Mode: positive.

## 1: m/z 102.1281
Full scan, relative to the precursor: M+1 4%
(58.065, 73)[C3H8N+ (loss of C3H8)] (60.081, 85)[C3H10N+ (loss of C3H6)] (72.081, 24)[C4H10N+ (loss of C2H6)] (74.097, 186)[C4H12N+ (loss of C2H4)]
(102.128, 1000)[C6H16N+ precursor]
What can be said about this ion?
Likely formula C6H15N ([M+H]+, ion C6H16N+). Likely class: Organonitrogen compounds. (p = 0.97). tR 8.2 min. Collision energy 30.
Candidates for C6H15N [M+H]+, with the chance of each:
0.39 Dipropylamine, CCCNCCC
0.07 Triethylamine, CCN(CC)CC
0.54 not listed

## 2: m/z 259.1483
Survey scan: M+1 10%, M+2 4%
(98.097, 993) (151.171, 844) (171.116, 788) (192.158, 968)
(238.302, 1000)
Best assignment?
Unassigned. tR 8.2 min. Collision energy 30.

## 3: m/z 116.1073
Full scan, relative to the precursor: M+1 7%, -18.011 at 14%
(70.065, 66)[C4H8N+ (loss of C2H6O)] (72.081, 1000)[C4H10N+ (loss of C2H4O)] (74.096, 38) (98.097, 65)[C6H12N+ (loss of H2O)]
(116.107, 50)[C6H14NO+ precursor]
Annotation?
Ion formula C6H14NO+; adduct and structure open. (p = 1.00). tR 8.2 min. Collision energy 30.

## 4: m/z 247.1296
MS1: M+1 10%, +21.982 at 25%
(86.097, 839)[C5H12N+] (88.040, 544)[C3H6NO2+] (90.055, 376) (132.102, 736)[C6H14NO2+]
(141.102, 316)[C7H13N2O+] (166.087, 271)[C9H12NO2+ (loss of CH7NO3)] (187.109, 204)[C8H15N2O3+ (loss of C2H4O2)] (201.124, 1000)[C9H17N2O3+ (loss of CH2O2)]
(212.092, 287)[C10H14NO4+ (loss of H2O + NH3)] (247.130, 272)[C10H19N2O5+ precursor]
Identity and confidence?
[M+H]+ of C10H18N2O5. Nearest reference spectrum aspartylleucine, CC(C)CC(NC(=O)C(N)CC(=O)O)C(=O)O; the fit is partial, so an isomer is as likely. Compound class: Organic acids and derivatives > Carboxylic acids and derivatives. tR 8.2 min. Collision energy 30.

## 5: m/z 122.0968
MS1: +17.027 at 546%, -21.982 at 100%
(56.050, 5)[C3H6N+ (loss of C5H6)] (79.054, 7)[C6H7+ (loss of C2H5N)] (94.065, 10)[C6H8N+ (loss of C2H4)] (104.071, 5)
(107.072, 5) (122.097, 1000)[C8H12N+ precursor]
What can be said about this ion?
Likely formula C8H11N ([M+H]+, ion C8H12N+). (p = 0.93). tR 8.2 min. Collision energy 30.
Candidates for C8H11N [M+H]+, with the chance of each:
0.24 5-Ethyl-2-methylpyridine, CCc1ccc(C)nc1
0.08 4-ethylaniline, CCc1ccc(N)cc1
0.07 N-ethylaniline, CCNc1ccccc1
0.61 not listed

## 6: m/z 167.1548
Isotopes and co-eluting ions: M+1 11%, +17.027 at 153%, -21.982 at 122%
(70.065, 10)[C4H8N+ (loss of C6H11N)] (96.081, 6) (122.096, 28)[C8H12N+ (loss of C2H7N)] (123.092, 6)
(124.113, 36)[C8H14N+ (loss of C2H5N)] (125.108, 207)[C7H13N2+ (loss of C3H6)] (126.128, 18)[C8H16N+ (loss of C2H3N)] (139.124, 44)[C8H15N2+ (loss of C2H4)]
(152.132, 19) (167.155, 1000)[C10H19N2+ precursor]
What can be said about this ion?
Ion formula C10H19N2+; adduct and structure open. (p = 1.00). tR 8.2 min. Collision energy 30.

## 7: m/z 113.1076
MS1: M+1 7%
(56.050, 50)[C3H6N+ (loss of C3H7N)] (58.066, 115)[C3H8N+ (loss of C3H5N)] (70.065, 1000)[C4H8N+ (loss of C2H5N)] (72.081, 56)[C4H10N+ (loss of C2H3N)]
(79.054, 33) (81.057, 33) (94.066, 32) (96.081, 683)[C6H10N+ (loss of NH3)]
(113.108, 468)[C6H13N2+ precursor]
Best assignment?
Ion formula C6H13N2+; adduct and structure open. (p = 1.00). tR 8.2 min. Collision energy 30.

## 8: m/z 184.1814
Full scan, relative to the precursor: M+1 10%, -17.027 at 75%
(70.065, 31) (72.081, 588)[C4H10N+] (96.081, 82)[C6H10N+ (loss of C4H12N2)] (98.097, 32)
(113.108, 1000)[C6H13N2+ (loss of C4H9N)] (139.124, 82)[C8H15N2+ (loss of C2H7N)] (141.139, 29) (184.182, 88)[C10H22N3+ precursor]
What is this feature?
Ion formula C10H22N3+; adduct and structure open. (p = 1.00). tR 8.3 min. Collision energy 30.

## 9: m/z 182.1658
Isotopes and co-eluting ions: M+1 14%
(70.066, 25) (72.081, 54)[C4H10N+] (96.081, 25) (97.076, 52)[C5H9N2+ (loss of C5H11N)]
(98.097, 69)[C6H12N+ (loss of C4H8N2)] (111.092, 117)[C6H11N2+ (loss of C4H9N)] (136.076, 25) (139.123, 1000)[C8H15N2+ (loss of C2H5N)]
(140.017, 28) (182.168, 40)
What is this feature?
Likely formula C10H19N3 ([M+H]+, ion C10H20N3+). (p = 0.82). tR 8.3 min. Collision energy 30.

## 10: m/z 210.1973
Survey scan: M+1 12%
(72.081, 88)[C4H10N+] (95.049, 32) (97.076, 45)[C5H9N2+] (98.097, 38)
(100.112, 147)[C6H14N+] (111.092, 65)[C6H11N2+ (loss of C6H13N)] (139.123, 1000)[C8H15N2+ (loss of C4H9N)] (141.001, 53)
(167.155, 135)[C10H19N2+ (loss of C2H5N)] (210.197, 48)[C12H24N3+ precursor]
What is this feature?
Ion formula C12H24N3+; adduct and structure open. (p = 0.98). tR 8.3 min. Collision energy 30.

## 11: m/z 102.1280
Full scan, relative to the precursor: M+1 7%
(58.066, 66)[C3H8N+ (loss of C3H8)] (60.081, 76)[C3H10N+ (loss of C3H6)] (72.081, 24)[C4H10N+ (loss of C2H6)] (74.060, 8)
(74.097, 166)[C4H12N+ (loss of C2H4)] (102.128, 1000)[C6H16N+ precursor]
What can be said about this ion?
Ion formula C6H16N+; adduct and structure open. Likely class: Organonitrogen compounds. (p = 1.00). tR 8.3 min. Collision energy 30.

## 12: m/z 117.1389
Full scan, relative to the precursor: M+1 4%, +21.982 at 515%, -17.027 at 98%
(58.066, 729)[C3H8N+ (loss of C3H9N)] (72.081, 495)[C4H10N+ (loss of C2H7N)] (73.084, 230) (100.112, 1000)[C6H14N+ (loss of NH3)]
(110.986, 51) (117.139, 200)[C6H17N2+ precursor]
Which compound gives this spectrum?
Likely formula C6H16N2 ([M+H]+, ion C6H17N2+). Likely class: Organonitrogen compounds. (p = 0.98). tR 8.3 min. Collision energy 30.

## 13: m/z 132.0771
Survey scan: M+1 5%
(59.936, 31) (87.055, 32) (90.055, 1000)[C3H8NO2+ (loss of CH2N2)] (132.077, 669)[C4H10N3O2+ precursor]
Identity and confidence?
Ion formula C4H10N3O2+; adduct and structure open. Likely class: Carboxylic acids and derivatives. (p = 1.00). tR 8.3 min. Collision energy 30.
Candidates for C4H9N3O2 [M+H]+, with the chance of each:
0.21 Creatine, CN(CC(=O)O)C(=N)N
0.04 2-carbamimidamidopropanoic acid, CC(NC(=N)N)C(=O)O
0.75 not listed

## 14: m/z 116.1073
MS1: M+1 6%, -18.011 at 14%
(70.066, 43)[C4H8N+ (loss of C2H6O)] (72.081, 1000)[C4H10N+ (loss of C2H4O)] (74.097, 38) (98.097, 61)[C6H12N+ (loss of H2O)]
(116.107, 48)[C6H14NO+ precursor]
Best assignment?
Ion formula C6H14NO+; adduct and structure open. (p = 1.00). tR 8.3 min. Collision energy 30.

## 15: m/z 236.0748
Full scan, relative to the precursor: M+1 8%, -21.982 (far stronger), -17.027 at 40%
(81.034, 72)[C5H5O+] (95.050, 64)[C6H7O+] (141.000, 240)[C6H5O2S+ from *S(=O)(=O)c1ccccc1] (219.048, 1000)[C12H11O2S+ (loss of NH3)]
Identity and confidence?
Diphenylsulfone, O=S(=O)(c1ccccc1)c1ccccc1; C12H10O2S, [M+NH4]+. No standard was run. Likely class: Benzene and substituted derivatives. (p = 0.95). tR 8.3 min. Collision energy 30.
Candidates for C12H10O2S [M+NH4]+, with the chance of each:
0.95 Diphenylsulfone, O=S(=O)(c1ccccc1)c1ccccc1
0.05 not listed

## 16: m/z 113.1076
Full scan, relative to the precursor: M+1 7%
(56.050, 47)[C3H6N+ (loss of C3H7N)] (58.066, 115)[C3H8N+ (loss of C3H5N)] (70.065, 1000)[C4H8N+ (loss of C2H5N)] (72.081, 56)[C4H10N+ (loss of C2H3N)]
(79.054, 40) (81.057, 33) (96.081, 730)[C6H10N+ (loss of NH3)] (113.108, 508)[C6H13N2+ precursor]
What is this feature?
Ion formula C6H13N2+; adduct and structure open. (p = 1.00). tR 8.3 min. Collision energy 30.

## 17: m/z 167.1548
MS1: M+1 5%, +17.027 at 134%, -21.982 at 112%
(122.097, 25)[C8H12N+ (loss of C2H7N)] (123.092, 8)[C7H11N2+ (loss of C3H8)] (124.112, 29)[C8H14N+ (loss of C2H5N)] (125.108, 188)[C7H13N2+ (loss of C3H6)]
(126.128, 9)[C8H16N+ (loss of C2H3N)] (138.116, 9) (139.124, 39)[C8H15N2+ (loss of C2H4)] (149.097, 7)
(152.131, 20) (167.155, 1000)[C10H19N2+ precursor]
Annotation?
Ion formula C10H19N2+; adduct and structure open. (p = 1.00). tR 8.3 min. Collision energy 30.

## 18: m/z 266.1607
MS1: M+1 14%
(73.029, 15)[C3H5O2+] (87.044, 9)[C4H7O2+] (99.044, 7)[C5H7O2+] (104.107, 77)[C5H14NO+]
(266.161, 1000)[C11H24NO6+ precursor]
Best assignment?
Likely formula C11H24NO6 ([M]+, ion C11H24NO6+). (p = 0.98). tR 8.3 min. Collision energy 30.
Candidates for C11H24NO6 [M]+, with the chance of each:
0.46 C[N+](C)(C)CCOC1OC(CO)C(O)C(O)C1O
0.09 C[N+](C)(C)CCOCC1OC(O)C(O)C(O)C1O
0.45 not listed

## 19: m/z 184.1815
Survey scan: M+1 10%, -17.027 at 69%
(70.065, 39) (72.081, 673)[C4H10N+] (96.081, 84)[C6H10N+ (loss of C4H12N2)] (98.097, 45)[C6H12N+ (loss of C4H10N2)]
(113.108, 1000)[C6H13N2+ (loss of C4H9N)] (139.124, 65)[C8H15N2+ (loss of C2H7N)] (141.139, 36) (184.182, 95)[C10H22N3+ precursor]
Best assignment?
Ion formula C10H22N3+; adduct and structure open. (p = 1.00). tR 8.3 min. Collision energy 30.

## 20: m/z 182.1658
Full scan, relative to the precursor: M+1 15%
(72.081, 41)[C4H10N+] (96.081, 24) (97.076, 73)[C5H9N2+ (loss of C5H11N)] (98.096, 54)[C6H12N+ (loss of C4H8N2)]
(111.092, 152)[C6H11N2+ (loss of C4H9N)] (139.123, 1000)[C8H15N2+ (loss of C2H5N)] (182.166, 37)[C10H20N3+ precursor]
What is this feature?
Likely formula C10H19N3 ([M+H]+, ion C10H20N3+). (p = 0.82). tR 8.3 min. Collision energy 30.

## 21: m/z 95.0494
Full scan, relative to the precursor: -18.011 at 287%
(53.039, 69)[C4H5+ (loss of C2H2O)] (53.974, 58) (67.054, 87)[C5H7+ (loss of CO)] (95.049, 1000)[C6H7O+ precursor]
Which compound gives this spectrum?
Ion formula C6H7O+; adduct and structure open. (p = 0.96). tR 8.3 min. Collision energy 30.
Candidates, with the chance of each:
0.16 2-(2-methylidenecyclopropylidene)acetaldehyde, C=C1CC1=CC=O as [M+H]+
0.16 3-methylpenta-1,2,4-trien-1-one, C=CC(C)=C=C=O as [M+H]+
0.04 5-Methylfurfuryl alcohol, Cc1ccc(CO)o1 as [M+H-H2O]+
0.64 not listed

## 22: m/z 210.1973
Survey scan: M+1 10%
(72.081, 97)[C4H10N+] (95.050, 29) (97.076, 62)[C5H9N2+] (98.097, 44)[C6H12N+]
(100.112, 132)[C6H14N+] (111.092, 53)[C6H11N2+ (loss of C6H13N)] (139.123, 1000)[C8H15N2+ (loss of C4H9N)] (141.001, 55)
(167.155, 149)[C10H19N2+ (loss of C2H5N)] (210.198, 41)[C12H24N3+ precursor]
Which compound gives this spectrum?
Ion formula C12H24N3+; adduct and structure open. (p = 0.98). tR 8.3 min. Collision energy 30.

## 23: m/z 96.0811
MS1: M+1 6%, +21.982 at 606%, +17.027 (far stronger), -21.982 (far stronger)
(79.054, 115)[C6H7+ (loss of NH3)] (80.050, 28)[C5H6N+ (loss of CH4)] (81.058, 192) (89.887, 18)
(94.065, 18) (96.081, 1000)[C6H10N+ precursor]
Best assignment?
Ion formula C6H10N+; adduct and structure open. (p = 1.00). tR 8.3 min. Collision energy 30.

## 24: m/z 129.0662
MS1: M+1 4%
(83.061, 1000)[C4H7N2+ (loss of CH2O2)] (112.100, 39) (129.066, 382)[C5H9N2O2+ precursor]
Best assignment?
Likely formula C5H8N2O2 ([M+H]+, ion C5H9N2O2+). Likely class: Carboxylic acids and derivatives. (p = 0.96). tR 8.3 min. Collision energy 30.
Candidates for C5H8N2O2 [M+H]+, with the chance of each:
0.10 3-methyl-4,5-dihydro-1H-pyrazole-5-carboxylic acid, CC1=NNC(C(=O)O)C1
0.06 2-Amino-4-cyanobutanoic acid, N#CCCC(N)C(=O)O
0.05 2-methyl-4,5-dihydro-1H-imidazole-5-carboxylic acid, CC1=NCC(C(=O)O)N1
0.04 1,4,5,6-tetrahydropyridazine-6-carboxylic acid, O=C(O)C1CCC=NN1
0.75 not listed

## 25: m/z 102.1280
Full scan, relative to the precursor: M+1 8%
(57.070, 8)[C4H9+ (loss of C2H7N)] (58.065, 59)[C3H8N+ (loss of C3H8)] (60.081, 94)[C3H10N+ (loss of C3H6)] (72.081, 26)[C4H10N+ (loss of C2H6)]
(74.060, 6) (74.097, 145)[C4H12N+ (loss of C2H4)] (102.128, 1000)[C6H16N+ precursor]
What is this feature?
Ion formula C6H16N+; adduct and structure open. Likely class: Organonitrogen compounds. (p = 1.00). tR 8.3 min. Collision energy 30.

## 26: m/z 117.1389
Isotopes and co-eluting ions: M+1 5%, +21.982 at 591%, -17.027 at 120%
(58.066, 820)[C3H8N+ (loss of C3H9N)] (72.081, 558)[C4H10N+ (loss of C2H7N)] (73.084, 306) (79.978, 66)
(100.112, 1000)[C6H14N+ (loss of NH3)] (117.139, 106)[C6H17N2+ precursor]
What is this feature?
Likely formula C6H16N2 ([M+H]+, ion C6H17N2+). Likely class: Organonitrogen compounds. (p = 0.98). tR 8.3 min. Collision energy 30.

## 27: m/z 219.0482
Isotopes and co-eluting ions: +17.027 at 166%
(53.039, 171)[C4H5+] (76.957, 18) (77.039, 27) (95.049, 604)[C6H7O+]
(105.045, 210) (141.001, 879)[C6H5O2S+ (loss of C6H6)] (219.048, 1000)[C12H11O2S+ precursor]
Which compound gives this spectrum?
Likely formula C12H10O2S ([M+H]+, ion C12H11O2S+). Likely class: Benzene and substituted derivatives. (p = 1.00). tR 8.3 min. Collision energy 30.
Candidates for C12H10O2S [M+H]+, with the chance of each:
0.47 Diphenylsulfone, O=S(=O)(c1ccccc1)c1ccccc1
0.53 not listed

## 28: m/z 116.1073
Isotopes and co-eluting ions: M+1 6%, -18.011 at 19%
(72.081, 1000)[C4H10N+ (loss of C2H4O)] (74.097, 44)[C4H12N+ (loss of C2H2O)] (98.097, 61)[C6H12N+ (loss of H2O)] (116.107, 67)[C6H14NO+ precursor]
Annotation?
Ion formula C6H14NO+; adduct and structure open. (p = 1.00). tR 8.3 min. Collision energy 30.

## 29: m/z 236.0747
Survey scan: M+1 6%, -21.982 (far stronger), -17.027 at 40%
(76.025, 52) (95.050, 56)[C6H7O+] (136.100, 52) (141.001, 252)[C6H5O2S+ from *S(=O)(=O)c1ccccc1]
(145.112, 54) (219.048, 1000)[C12H11O2S+ (loss of NH3)] (233.825, 56)
Annotation?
Diphenylsulfone, O=S(=O)(c1ccccc1)c1ccccc1; C12H10O2S, [M+NH4]+. No standard was run. Likely class: Benzene and substituted derivatives. (p = 0.95). tR 8.4 min. Collision energy 30.
Candidates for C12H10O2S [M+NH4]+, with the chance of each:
0.95 Diphenylsulfone, O=S(=O)(c1ccccc1)c1ccccc1
0.05 not listed

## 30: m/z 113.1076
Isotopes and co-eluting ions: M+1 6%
(53.039, 32) (56.050, 46)[C3H6N+ (loss of C3H7N)] (58.066, 119)[C3H8N+ (loss of C3H5N)] (70.065, 1000)[C4H8N+ (loss of C2H5N)]
(72.081, 57)[C4H10N+ (loss of C2H3N)] (79.055, 40) (96.081, 757)[C6H10N+ (loss of NH3)] (113.108, 486)[C6H13N2+ precursor]
Identity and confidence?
Ion formula C6H13N2+; adduct and structure open. (p = 1.00). tR 8.4 min. Collision energy 30.

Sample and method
Organism or sample type: Homo sapiens
Instrument: Thermo Q Exactive Plus Orbitrap
Sample: material: jejunum lumen supernatant; time: time point 9; method: HILIC, positive mode; factor: Time point 9
Dataset: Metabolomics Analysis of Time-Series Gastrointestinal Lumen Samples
